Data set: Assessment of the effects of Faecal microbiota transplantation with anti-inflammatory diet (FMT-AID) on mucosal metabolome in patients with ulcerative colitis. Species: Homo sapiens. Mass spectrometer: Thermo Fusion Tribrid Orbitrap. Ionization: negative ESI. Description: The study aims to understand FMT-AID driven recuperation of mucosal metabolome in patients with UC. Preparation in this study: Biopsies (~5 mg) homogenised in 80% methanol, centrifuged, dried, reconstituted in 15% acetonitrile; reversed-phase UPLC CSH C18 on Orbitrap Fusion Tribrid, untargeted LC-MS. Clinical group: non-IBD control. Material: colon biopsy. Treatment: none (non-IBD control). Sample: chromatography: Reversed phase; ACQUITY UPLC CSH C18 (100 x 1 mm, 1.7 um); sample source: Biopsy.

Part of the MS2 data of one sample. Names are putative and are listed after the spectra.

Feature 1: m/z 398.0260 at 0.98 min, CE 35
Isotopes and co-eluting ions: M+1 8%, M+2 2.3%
strong (>30%): 78.9587 [O3P-] 96.9693 [H2O4P-] 300.0487 [C8H15NO9P- (loss of H3PO4)]
medium (5-30%): 138.9798 [C2H4O5P-] 199.0009 [C4H8O7P-] 202.9321
Feature 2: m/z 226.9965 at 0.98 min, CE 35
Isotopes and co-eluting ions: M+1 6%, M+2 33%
strong (>30%): 71.0136 [C3H3O2-] 78.9587 [CClO2-] 99.0085 [C4H3O3-] 112.9878 [C4HO4-]
medium (5-30%): 57.0342 [C3H5O-] 59.0136 [C2H3O2-] 77.9514 85.0290 [C4H5O2-] 87.8907 96.9692 [CH2ClO3-] 111.0085 [C5H3O3-] 129.0190 [C5H5O4- (loss of CH3ClO3)] 142.0979 173.0085 [C6H5O6- (loss of H3ClO)] 187.7830
Feature 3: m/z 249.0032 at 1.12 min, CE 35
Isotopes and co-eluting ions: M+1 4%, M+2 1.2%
strong (>30%): 96.9693 [H2O4P-] 151.0258 [C5H3N4O2- (loss of H3PO4)]
medium (5-30%): 78.9587 [O3P-] 96.9598 108.0200 [C4H2N3O-]

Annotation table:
1 (398.0260): Ion formula C8H18NO13P2-; adduct and structure open.
2 (226.9965): C6H8ClO7-; most likely C6H8O7 as [M+Cl]-. No structure assigned. This ion alone may not settle the call.
3 (249.0032): C5H6N4O6P- fits the precursor and fragments; [M-H]- of C5H7N4O6P. Structure not assigned.
